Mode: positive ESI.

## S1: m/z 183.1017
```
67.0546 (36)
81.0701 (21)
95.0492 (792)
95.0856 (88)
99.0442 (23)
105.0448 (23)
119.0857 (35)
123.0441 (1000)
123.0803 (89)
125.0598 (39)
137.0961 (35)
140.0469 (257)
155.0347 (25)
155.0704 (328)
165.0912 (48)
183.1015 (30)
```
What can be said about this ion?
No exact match. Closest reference: Hydroxytyrosol, OCCc1ccc(O)c(O)c1 ([M+H]+ 155.0703), shifted by +28.0313 (+C2H4). Formula C10H14O3, [M+H]+. The formula is firmer than the structure. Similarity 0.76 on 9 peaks. Retention 2.5 min.
Peaks:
  183.1015 = precursor
  155.0704 = C8H11O3+ loss of C2H4
  140.0469 = C7H8O3+•
  123.0441 = C7H7O2+ loss of C3H8O
  99.0442 = C5H7O2+ loss of C5H8O
  95.0856 = C7H11+ loss of C3H4O3
  95.0492 = C6H7O+ loss of C4H8O2
  81.0701 = C6H9+
  67.0546 = C5H7+

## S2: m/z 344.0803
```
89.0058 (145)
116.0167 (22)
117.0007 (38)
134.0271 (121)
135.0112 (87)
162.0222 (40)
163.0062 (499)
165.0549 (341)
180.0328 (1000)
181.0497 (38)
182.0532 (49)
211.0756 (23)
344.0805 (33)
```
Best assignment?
Level 4: C14H17NO7S | [M+H]+. Retention 2.0 min.
Peaks:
  344.0805 = precursor
  180.0328 = C5H10NO4S+
  165.0549 = C9H9O3+
  163.0062 = C5H7O4S+
  162.0222 = C5H8NO3S+
  135.0112 = C4H7O3S+
  134.0271 = C4H8NO2S+
  89.0058 = C3H5OS+

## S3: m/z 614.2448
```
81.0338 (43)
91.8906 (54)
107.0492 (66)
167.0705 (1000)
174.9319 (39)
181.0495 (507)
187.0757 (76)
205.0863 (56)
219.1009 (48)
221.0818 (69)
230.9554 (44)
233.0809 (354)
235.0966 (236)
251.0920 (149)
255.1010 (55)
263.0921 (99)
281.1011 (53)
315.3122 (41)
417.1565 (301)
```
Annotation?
Ion formula C28H40NO14+; adduct and structure open. Class: Lignan glycosides. Retention 2.7 min.
Peaks:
  417.1565 = C25H23NO5+•
  263.0921 = C14H15O5+
  255.1010 = C16H15O3+
  251.0920 = C13H15O5+
  235.0966 = C13H15O4+
  233.0809 = C13H13O4+
  221.0818 = C12H13O4+
  219.1009 = C13H15O3+
  205.0863 = C12H13O3+
  187.0757 = C12H11O2+
  181.0495 = C9H9O4+
  167.0705 = C9H11O3+
  107.0492 = C7H7O+
  81.0338 = C5H5O+

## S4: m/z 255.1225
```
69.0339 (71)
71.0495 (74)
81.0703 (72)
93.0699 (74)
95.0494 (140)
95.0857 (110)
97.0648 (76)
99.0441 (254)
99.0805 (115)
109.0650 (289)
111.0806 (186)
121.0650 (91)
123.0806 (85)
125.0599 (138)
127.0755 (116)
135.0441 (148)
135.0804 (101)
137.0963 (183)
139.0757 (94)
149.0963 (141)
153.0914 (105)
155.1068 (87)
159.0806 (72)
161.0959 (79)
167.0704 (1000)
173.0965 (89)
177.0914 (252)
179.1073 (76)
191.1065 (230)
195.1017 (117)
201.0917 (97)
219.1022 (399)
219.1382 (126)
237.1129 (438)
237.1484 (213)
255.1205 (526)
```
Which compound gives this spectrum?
Unassigned. Retention 2.2 min.

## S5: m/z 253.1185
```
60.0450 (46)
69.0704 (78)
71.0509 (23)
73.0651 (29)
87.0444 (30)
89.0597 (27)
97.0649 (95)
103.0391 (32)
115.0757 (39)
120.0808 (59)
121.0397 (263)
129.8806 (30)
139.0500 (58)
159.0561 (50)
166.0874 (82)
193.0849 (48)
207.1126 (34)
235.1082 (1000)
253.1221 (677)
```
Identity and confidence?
No confident match or formula. Retention 0.7 min.

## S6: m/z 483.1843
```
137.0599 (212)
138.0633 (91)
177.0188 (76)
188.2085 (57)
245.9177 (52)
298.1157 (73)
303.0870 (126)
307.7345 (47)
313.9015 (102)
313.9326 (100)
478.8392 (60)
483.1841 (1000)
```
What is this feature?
No confident match or formula. Retention 2.5 min.

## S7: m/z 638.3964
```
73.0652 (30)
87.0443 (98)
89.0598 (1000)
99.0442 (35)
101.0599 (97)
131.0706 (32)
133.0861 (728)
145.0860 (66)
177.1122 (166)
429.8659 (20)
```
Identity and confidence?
C27H60NO15+; most likely C27H56O15 as [M+NH4]+. No structure assigned. Retention 2.7 min.
Structure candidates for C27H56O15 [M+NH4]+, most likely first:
  OCCOCCOCCOCCOCCOCCOCCOCCOCCOCCOCCOCOCCOCCO, p=0.11
  OCCOCCOCCOCCOCCOCCOCC(O)COCCOCCOCCOCCOCCOCCO (in silico), p=0.10
  something else, p=0.79
Peaks:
  177.1122 = C8H17O4+
  145.0860 = C7H13O3+
  133.0861 = C6H13O3+
  101.0599 = C5H9O2+
  89.0598 = C4H9O2+
  87.0443 = C4H7O2+

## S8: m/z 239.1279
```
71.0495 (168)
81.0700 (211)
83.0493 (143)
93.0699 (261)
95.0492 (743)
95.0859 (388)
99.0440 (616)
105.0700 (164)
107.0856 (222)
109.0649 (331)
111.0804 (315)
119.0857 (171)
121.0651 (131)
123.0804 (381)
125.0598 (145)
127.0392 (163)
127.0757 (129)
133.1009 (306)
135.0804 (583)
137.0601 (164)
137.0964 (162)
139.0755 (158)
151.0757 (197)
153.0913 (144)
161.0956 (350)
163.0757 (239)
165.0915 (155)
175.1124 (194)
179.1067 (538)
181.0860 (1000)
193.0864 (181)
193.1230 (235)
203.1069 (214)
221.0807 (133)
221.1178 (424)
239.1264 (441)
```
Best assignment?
Level 3: related to the [M+H-H2O]+ ion of artemisinin, CC1CCC2C(C)C(=O)OC3OC4(C)CCC1C32OO4, with -C2H2 (-26.0157 Da). That gives C13H19O4+. The formula is firmer than the structure. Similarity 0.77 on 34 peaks. Retention 2.6 min.
Peaks:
  239.1264 = precursor
  221.1178 = C13H17O3+ loss of H2O
  203.1069 = C13H15O2+ loss of 2 H2O
  193.1230 = C12H17O2+ loss of CH2O2
  181.0860 = C10H13O3+ loss of C3H6O
  179.1067 = C11H15O2+ loss of C2H4O2
  175.1124 = C12H15O+ loss of CH2O2 + H2O
  165.0915 = C10H13O2+ loss of C3H6O2
  163.0757 = C10H11O2+ loss of C3H8O2
  161.0956 = C11H13O+ loss of C2H6O3
  153.0913 = C9H13O2+ loss of C4H6O2
  151.0757 = C9H11O2+ loss of C4H8O2
  139.0755 = C8H11O2+
  137.0964 = C9H13O+
  135.0804 = C9H11O+
  133.1009 = C10H13+
  125.0598 = C7H9O2+
  121.0651 = C8H9O+
  119.0857 = C9H11+
  109.0649 = C7H9O+
  107.0856 = C8H11+
  105.0700 = C8H9+
  99.0440 = C5H7O2+
  95.0859 = C7H11+
  95.0492 = C6H7O+
  93.0699 = C7H9+
  83.0493 = C5H7O+
  81.0700 = C6H9+
  71.0495 = C4H7O+

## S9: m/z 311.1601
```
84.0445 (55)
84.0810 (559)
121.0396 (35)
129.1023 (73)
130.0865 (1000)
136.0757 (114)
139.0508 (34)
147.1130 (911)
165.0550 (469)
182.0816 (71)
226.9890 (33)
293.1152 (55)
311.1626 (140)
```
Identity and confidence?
C15H23N2O5+; most likely C15H22N2O5 as [M+H]+. No structure assigned. Class: Carboxylic acids and derivatives. Retention 0.5 min.
Structure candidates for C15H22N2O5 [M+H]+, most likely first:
  NCCCCC(NC(Cc1ccc(O)cc1)C(=O)O)C(=O)O, p=0.28
  NC(CCCCNC(Cc1ccc(O)cc1)C(=O)O)C(=O)O, p=0.21
  something else, p=0.51
Peaks:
  311.1626 = precursor
  182.0816 = C9H12NO3+
  165.0550 = C9H9O3+
  147.1130 = C6H15N2O2+
  136.0757 = C8H10NO+
  130.0865 = C6H12NO2+
  129.1023 = C6H13N2O+
  84.0810 = C5H10N+
  84.0445 = C4H6NO+

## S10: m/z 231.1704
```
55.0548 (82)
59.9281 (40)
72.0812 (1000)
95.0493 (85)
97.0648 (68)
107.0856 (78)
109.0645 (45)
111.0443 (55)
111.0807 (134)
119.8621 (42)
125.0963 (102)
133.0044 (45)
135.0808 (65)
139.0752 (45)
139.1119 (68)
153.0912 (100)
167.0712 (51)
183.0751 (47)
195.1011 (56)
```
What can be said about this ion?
C11H23N2O3+; most likely C11H22N2O3 as [M+H]+. No structure assigned. Class: Carboxylic acids and derivatives. Retention 1.1 min.
Structure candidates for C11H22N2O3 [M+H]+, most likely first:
  Valylleucine, CC(C)CC(NC(=O)C(N)C(C)C)C(=O)O, p=0.07
  ValylIsoleucine, CCC(C)C(NC(=O)C(N)C(C)C)C(=O)O, p=0.04
  something else, p=0.89
Peaks:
  153.0912 = C9H13O2+ loss of C2H10N2O
  139.1119 = C9H15O+ loss of C2H8N2O2
  139.0752 = C8H11O2+ loss of C3H12N2O
  135.0808 = C9H11O+ loss of C2H12N2O2
  125.0963 = C8H13O+
  111.0807 = C7H11O+
  111.0443 = C6H7O2+
  109.0645 = C7H9O+
  107.0856 = C8H11+
  97.0648 = C6H9O+
  95.0493 = C6H7O+
  72.0812 = C4H10N+
  55.0548 = C4H7+

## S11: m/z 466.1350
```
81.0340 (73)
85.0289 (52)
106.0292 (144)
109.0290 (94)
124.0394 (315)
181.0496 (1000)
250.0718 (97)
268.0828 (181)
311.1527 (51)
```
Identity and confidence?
C21H24NO11+; most likely C21H23NO11 as [M+H]+. No structure assigned. Class: Tannins. Retention 2.3 min.
Peaks:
  268.0828 = C12H14NO6+
  250.0718 = C12H12NO5+
  181.0496 = C9H9O4+
  124.0394 = C6H6NO2+
  109.0290 = C6H5O2+
  106.0292 = C6H4NO+
  85.0289 = C4H5O2+
  81.0340 = C5H5O+

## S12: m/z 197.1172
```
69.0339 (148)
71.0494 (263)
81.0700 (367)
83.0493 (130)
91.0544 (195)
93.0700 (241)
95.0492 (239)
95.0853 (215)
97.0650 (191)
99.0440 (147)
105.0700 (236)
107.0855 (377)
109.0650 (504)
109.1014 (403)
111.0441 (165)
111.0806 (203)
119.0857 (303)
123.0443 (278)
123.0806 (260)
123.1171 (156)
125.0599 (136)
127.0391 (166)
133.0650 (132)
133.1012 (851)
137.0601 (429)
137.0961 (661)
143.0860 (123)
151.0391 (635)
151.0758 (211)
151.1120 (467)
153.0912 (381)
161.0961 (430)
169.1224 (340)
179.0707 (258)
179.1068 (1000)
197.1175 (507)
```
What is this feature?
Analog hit: 5-(6-Methyl-6-hydroxyheptyl)furan-2(5H)-one | CC(C)(O)CCCCCC1C=CC(=O)O1 | [M+H-H2O]+ | delta +1.9793 | +O -CH2. Ion formula C11H17O3+. The link is tentative. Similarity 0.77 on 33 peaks. Retention 2.6 min.
Peaks:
  197.1175 = precursor
  179.1068 = C11H15O2+ loss of H2O
  161.0961 = C11H13O+ loss of 2 H2O
  153.0912 = C9H13O2+ loss of C2H4O
  151.1120 = C10H15O+ loss of CH2O2
  151.0758 = C9H11O2+ loss of C2H6O
  137.0961 = C9H13O+ loss of C2H4O2
  137.0601 = C8H9O2+ loss of C3H8O
  133.1012 = C10H13+ loss of CH2O2 + H2O
  133.0650 = C9H9O+ loss of C2H8O2
  127.0391 = C6H7O3+ loss of C5H10
  125.0599 = C7H9O2+ loss of C4H8O
  123.1171 = C9H15+ loss of C2H2O3
  123.0443 = C7H7O2+ loss of C4H10O
  119.0857 = C9H11+ loss of C2H6O3
  111.0806 = C7H11O+ loss of C4H6O2
  111.0441 = C6H7O2+ loss of C5H10O
  109.1014 = C8H13+ loss of C3H4O3
  109.0650 = C7H9O+ loss of C4H8O2
  107.0855 = C8H11+ loss of C3H6O3
  105.0700 = C8H9+ loss of C3H8O3
  99.0440 = C5H7O2+ loss of C6H10O
  97.0650 = C6H9O+
  95.0853 = C7H11+
  95.0492 = C6H7O+
  93.0700 = C7H9+
  83.0493 = C5H7O+
  81.0700 = C6H9+
  71.0494 = C4H7O+
  69.0339 = C4H5O+

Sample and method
Organism: Homo sapiens
Instrument: Q Exactive
Material: skin swab
Project: Pharm vs Control Skin study
Keywords: Skin, Metabolomics, Drugs
